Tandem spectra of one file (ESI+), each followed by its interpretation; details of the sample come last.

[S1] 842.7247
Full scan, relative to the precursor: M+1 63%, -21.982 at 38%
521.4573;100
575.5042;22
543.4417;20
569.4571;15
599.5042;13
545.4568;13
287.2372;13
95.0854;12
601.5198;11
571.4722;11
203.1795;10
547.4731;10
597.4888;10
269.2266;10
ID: Lipid: TG 50:5 (C53H92O6, [M+NH4]+). Observed at 11.4 min. CE 35.
Peaks:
601.5198: C39H69O4+
599.5042: C39H67O4+
597.4888: C39H65O4+
575.5042: C37H67O4+
571.4722: C37H63O4+
569.4571: C37H61O4+
547.4731: C35H63O4+
545.4568: C35H61O4+
543.4417: C35H59O4+
521.4573: C33H61O4+
287.2372: C20H31O+
269.2266: C20H29+
203.1795: C15H23+
95.0854: C7H11+

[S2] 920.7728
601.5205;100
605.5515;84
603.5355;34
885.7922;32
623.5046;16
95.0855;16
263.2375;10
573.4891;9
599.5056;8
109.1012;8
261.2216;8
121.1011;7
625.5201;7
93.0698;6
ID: Ion formula probably C59H102NO6+. Observed at 11.4 min. CE 35.
Peaks:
625.5201: C41H69O4+
623.5046: C41H67O4+
605.5515: C39H73O4+
603.5355: C39H71O4+
601.5205: C39H69O4+
599.5056: C39H67O4+
573.4891: C37H65O4+
263.2375: C18H31O+
261.2216: C18H29O+
121.1011: C9H13+
109.1012: C8H13+
95.0855: C7H11+
93.0698: C7H9+

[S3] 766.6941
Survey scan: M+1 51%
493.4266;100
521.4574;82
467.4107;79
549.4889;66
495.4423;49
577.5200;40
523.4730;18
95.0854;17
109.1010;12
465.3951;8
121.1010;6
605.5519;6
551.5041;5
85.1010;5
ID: triacylglycerol; TG 44:1; C47H88O6; [M+NH4]+. Only the total of carbons and double bonds is known. Observed at 11.5 min. CE 35.
Peaks:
605.5519: C39H73O4+
577.5200: C37H69O4+
551.5041: C35H67O4+
549.4889: C35H65O4+
523.4730: C33H63O4+
521.4574: C33H61O4+
495.4423: C31H59O4+
493.4266: C31H57O4+
467.4107: C29H55O4+
465.3951: C29H53O4+
121.1010: C9H13+
109.1010: C8H13+
95.0854: C7H11+
85.1010: C6H13+

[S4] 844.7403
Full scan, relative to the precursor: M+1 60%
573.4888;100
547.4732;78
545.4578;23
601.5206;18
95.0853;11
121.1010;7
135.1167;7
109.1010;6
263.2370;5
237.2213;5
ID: [M+NH4]+ of TG 50:4, C53H94O6 (rule-based lipid annotation). Sum composition; the individual chains are not resolved. Observed at 11.5 min. CE 35.
Peaks:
601.5206: C39H69O4+
573.4888: C37H65O4+
547.4732: C35H63O4+
545.4578: C35H61O4+
263.2370: C18H31O+
237.2213: C16H29O+
135.1167: C10H15+
121.1010: C9H13+
109.1010: C8H13+
95.0853: C7H11+

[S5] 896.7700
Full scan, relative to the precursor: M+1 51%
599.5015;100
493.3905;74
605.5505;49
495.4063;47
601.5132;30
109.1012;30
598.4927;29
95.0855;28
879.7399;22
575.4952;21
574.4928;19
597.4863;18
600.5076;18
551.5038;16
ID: [M+NH4]+ of TG 54:6, C57H98O6 (rule-based lipid annotation). Only the total of carbons and double bonds is known. Observed at 11.4 min. CE 35.
Peaks:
605.5505: C39H73O4+
599.5015: C39H67O4+
597.4863: C39H65O4+
551.5038: C35H67O4+
495.4063: C30H55O5+
493.3905: C30H53O5+
109.1012: C8H13+
95.0855: C7H11+

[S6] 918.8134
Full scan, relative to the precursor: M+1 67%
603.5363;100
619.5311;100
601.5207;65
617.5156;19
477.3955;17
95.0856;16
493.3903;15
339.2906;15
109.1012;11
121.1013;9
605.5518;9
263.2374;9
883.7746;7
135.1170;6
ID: Composition C57H108NO7+; not identified further. Estimated probability 0.98. Observed at 11.5 min. CE 35.
Peaks:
883.7746: C57H103O6+ (loss of H2O + NH3)
619.5311: C39H71O5+
617.5156: C39H69O5+
605.5518: C39H73O4+
603.5363: C39H71O4+
601.5207: C39H69O4+
493.3903: C30H53O5+
477.3955: C30H53O4+
339.2906: C21H39O3+
263.2374: C18H31O+
135.1170: C10H15+
121.1013: C9H13+
109.1012: C8H13+
95.0856: C7H11+

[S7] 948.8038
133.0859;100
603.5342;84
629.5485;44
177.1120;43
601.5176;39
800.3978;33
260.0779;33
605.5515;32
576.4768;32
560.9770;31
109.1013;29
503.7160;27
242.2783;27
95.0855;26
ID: Composition C61H106NO6+; not identified further. Estimated probability 0.98. Observed at 11.6 min. CE 35.
Peaks:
629.5485: C41H73O4+
605.5515: C39H73O4+
603.5342: C39H71O4+
601.5176: C39H69O4+
576.4768: C39H62NO2+
109.1013: C8H13+
95.0855: C7H11+

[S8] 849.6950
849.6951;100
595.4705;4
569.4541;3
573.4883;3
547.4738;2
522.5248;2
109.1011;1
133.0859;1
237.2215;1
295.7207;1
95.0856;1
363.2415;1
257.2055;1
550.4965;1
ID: Ion formula probably C53H94NaO6+. Observed at 11.5 min. CE 35.
Peaks:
849.6951: precursor
573.4883: C37H65O4+
569.4541: C35H62NaO4+
547.4738: C35H63O4+
237.2215: C16H29O+
109.1011: C8H13+
95.0856: C7H11+

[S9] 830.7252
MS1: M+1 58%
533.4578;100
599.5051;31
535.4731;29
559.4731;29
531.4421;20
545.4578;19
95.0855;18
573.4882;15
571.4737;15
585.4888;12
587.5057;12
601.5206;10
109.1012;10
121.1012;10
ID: Level 3: TG 49:4 | C52H92O6 | [M+NH4]+. Only the total of carbons and double bonds is known. Observed at 11.4 min. CE 35.
Peaks:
601.5206: C39H69O4+
599.5051: C39H67O4+
587.5057: C38H67O4+
585.4888: C38H65O4+
573.4882: C37H65O4+
571.4737: C37H63O4+
559.4731: C36H63O4+
545.4578: C35H61O4+
535.4731: C34H63O4+
533.4578: C34H61O4+
531.4421: C34H59O4+
121.1012: C9H13+
109.1012: C8H13+
95.0855: C7H11+

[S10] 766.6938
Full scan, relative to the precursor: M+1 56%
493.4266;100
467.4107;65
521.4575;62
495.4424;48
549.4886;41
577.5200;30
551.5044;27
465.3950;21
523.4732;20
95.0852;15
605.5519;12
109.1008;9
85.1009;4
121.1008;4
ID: Level 3: TG 44:1 | C47H88O6 | [M+NH4]+. Observed at 11.6 min. CE 35.
Peaks:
605.5519: C39H73O4+
577.5200: C37H69O4+
551.5044: C35H67O4+
549.4886: C35H65O4+
523.4732: C33H63O4+
521.4575: C33H61O4+
495.4424: C31H59O4+
493.4266: C31H57O4+
467.4107: C29H55O4+
465.3950: C29H53O4+
121.1008: C9H13+
109.1008: C8H13+
95.0852: C7H11+
85.1009: C6H13+

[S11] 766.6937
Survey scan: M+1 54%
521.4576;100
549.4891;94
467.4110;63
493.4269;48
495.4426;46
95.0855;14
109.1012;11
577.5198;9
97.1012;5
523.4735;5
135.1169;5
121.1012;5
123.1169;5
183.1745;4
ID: triacylglycerol; TG 44:1; C47H88O6; [M+NH4]+. Observed at 11.4 min. CE 35.
Peaks:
577.5198: C37H69O4+
549.4891: C35H65O4+
523.4735: C33H63O4+
521.4576: C33H61O4+
495.4426: C31H59O4+
493.4269: C31H57O4+
467.4110: C29H55O4+
183.1745: C12H23O+
135.1169: C10H15+
123.1169: C9H15+
121.1012: C9H13+
109.1012: C8H13+
97.1012: C7H13+
95.0855: C7H11+

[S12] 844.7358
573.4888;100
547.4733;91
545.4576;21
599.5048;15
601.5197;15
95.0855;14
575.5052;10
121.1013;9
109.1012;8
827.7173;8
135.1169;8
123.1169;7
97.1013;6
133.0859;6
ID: C53H98NO6+; most likely C53H94O6 as [M+NH4]+. No structure assigned. Likely class: Glycerolipids. Estimated probability 0.97. Observed at 11.5 min. CE 35.
Peaks:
601.5197: C39H69O4+
599.5048: C39H67O4+
575.5052: C37H67O4+
573.4888: C37H65O4+
547.4733: C35H63O4+
545.4576: C35H61O4+
135.1169: C10H15+
123.1169: C9H15+
121.1013: C9H13+
109.1012: C8H13+
97.1013: C7H13+
95.0855: C7H11+

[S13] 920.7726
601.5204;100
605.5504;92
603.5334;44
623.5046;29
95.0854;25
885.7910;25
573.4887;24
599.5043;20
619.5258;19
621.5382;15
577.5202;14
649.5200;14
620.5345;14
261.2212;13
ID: Ion formula probably C59H102NO6+. Observed at 11.4 min. CE 35.
Peaks:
649.5200: C43H69O4+
623.5046: C41H67O4+
605.5504: C39H73O4+
603.5334: C39H71O4+
601.5204: C39H69O4+
599.5043: C39H67O4+
577.5202: C37H69O4+
573.4887: C37H65O4+
261.2212: C18H29O+
95.0854: C7H11+

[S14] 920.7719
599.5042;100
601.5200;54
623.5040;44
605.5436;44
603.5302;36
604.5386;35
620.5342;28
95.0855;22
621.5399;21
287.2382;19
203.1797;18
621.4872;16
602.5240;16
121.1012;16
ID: Ion formula probably C59H102NO6+. Observed at 11.5 min. CE 35.
Peaks:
623.5040: C41H67O4+
621.4872: C41H65O4+
601.5200: C39H69O4+
599.5042: C39H67O4+
287.2382: C20H31O+
203.1797: C15H23+
121.1012: C9H13+
95.0855: C7H11+

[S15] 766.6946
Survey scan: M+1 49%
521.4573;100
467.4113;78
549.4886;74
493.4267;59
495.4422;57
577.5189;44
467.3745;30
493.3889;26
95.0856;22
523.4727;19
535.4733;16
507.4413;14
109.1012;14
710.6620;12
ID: triacylglycerol; TG 44:1; C47H88O6; [M+NH4]+. Sum composition; the individual chains are not resolved. Observed at 11.4 min. CE 35.
Peaks:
577.5189: C37H69O4+
549.4886: C35H65O4+
535.4733: C34H63O4+
523.4727: C33H63O4+
521.4573: C33H61O4+
507.4413: C32H59O4+
495.4422: C31H59O4+
493.4267: C31H57O4+
467.4113: C29H55O4+
467.3745: C28H51O5+
109.1012: C8H13+
95.0856: C7H11+

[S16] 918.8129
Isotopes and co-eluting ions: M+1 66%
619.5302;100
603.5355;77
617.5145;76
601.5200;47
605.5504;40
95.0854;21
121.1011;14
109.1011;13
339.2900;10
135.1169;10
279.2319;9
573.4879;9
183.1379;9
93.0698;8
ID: Composition C57H108NO7+; not identified further. Estimated probability 0.98. Observed at 11.4 min. CE 35.
Peaks:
619.5302: C39H71O5+
617.5145: C39H69O5+
605.5504: C39H73O4+
603.5355: C39H71O4+
601.5200: C39H69O4+
573.4879: C37H65O4+
339.2900: C21H39O3+
279.2319: C18H31O2+
183.1379: C11H19O2+
135.1169: C10H15+
121.1011: C9H13+
109.1011: C8H13+
95.0854: C7H11+
93.0698: C7H9+

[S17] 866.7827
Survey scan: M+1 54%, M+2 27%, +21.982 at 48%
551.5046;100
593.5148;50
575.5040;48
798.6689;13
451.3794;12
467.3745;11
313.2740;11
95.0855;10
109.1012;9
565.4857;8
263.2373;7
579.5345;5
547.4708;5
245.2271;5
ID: Ion formula probably C53H104NO7+. Observed at 11.5 min. CE 35.
Peaks:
593.5148: C37H69O5+
579.5345: C37H71O4+
551.5046: C35H67O4+
467.3745: C28H51O5+
451.3794: C28H51O4+
313.2740: C19H37O3+
263.2373: C18H31O+
245.2271: C18H29+
109.1012: C8H13+
95.0855: C7H11+

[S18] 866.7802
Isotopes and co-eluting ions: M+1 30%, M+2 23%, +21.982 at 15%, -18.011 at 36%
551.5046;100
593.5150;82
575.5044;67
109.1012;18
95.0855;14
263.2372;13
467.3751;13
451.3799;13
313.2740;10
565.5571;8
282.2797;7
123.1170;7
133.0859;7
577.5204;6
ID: Ion formula probably C53H104NO7+. Observed at 11.4 min. CE 35.
Peaks:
593.5150: C37H69O5+
577.5204: C37H69O4+
565.5571: C37H73O3+
551.5046: C35H67O4+
467.3751: C28H51O5+
451.3799: C28H51O4+
313.2740: C19H37O3+
282.2797: C18H36NO+
263.2372: C18H31O+
123.1170: C9H15+
109.1012: C8H13+
95.0855: C7H11+

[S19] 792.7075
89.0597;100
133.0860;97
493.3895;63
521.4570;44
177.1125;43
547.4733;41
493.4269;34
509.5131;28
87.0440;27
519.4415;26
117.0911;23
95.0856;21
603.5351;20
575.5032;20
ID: Ion formula probably C49H94NO6+. Observed at 11.4 min. CE 35.
Peaks:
603.5351: C39H71O4+
575.5032: C37H67O4+
547.4733: C35H63O4+
521.4570: C33H61O4+
519.4415: C33H59O4+
493.4269: C31H57O4+
493.3895: C30H53O5+
117.0911: C6H13O2+
95.0856: C7H11+
87.0440: C4H7O2+

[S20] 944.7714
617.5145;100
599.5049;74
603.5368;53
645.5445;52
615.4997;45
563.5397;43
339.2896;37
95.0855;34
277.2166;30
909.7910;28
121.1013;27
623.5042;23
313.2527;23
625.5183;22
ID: Ion formula probably C61H102NO6+. Observed at 11.4 min. CE 35.
Peaks:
645.5445: C41H73O5+
625.5183: C41H69O4+
623.5042: C41H67O4+
617.5145: C39H69O5+
615.4997: C39H67O5+
603.5368: C39H71O4+
599.5049: C39H67O4+
563.5397: C37H71O3+
339.2896: C21H39O3+
313.2527: C22H33O+
277.2166: C18H29O2+
121.1013: C9H13+
95.0855: C7H11+

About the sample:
Species: Homo sapiens
Acquired on: Obitrap ID-X Tribrid
Study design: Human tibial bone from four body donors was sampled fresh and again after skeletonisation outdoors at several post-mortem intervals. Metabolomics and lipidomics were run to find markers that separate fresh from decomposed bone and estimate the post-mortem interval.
Method: reversed-phase C18, positive ESI, lipidomics
Material: tibial bone
Time: 2-10 days (fresh, pre-placement)
Decomposition stage: Fresh
Clinical group: deceased body donor
Study: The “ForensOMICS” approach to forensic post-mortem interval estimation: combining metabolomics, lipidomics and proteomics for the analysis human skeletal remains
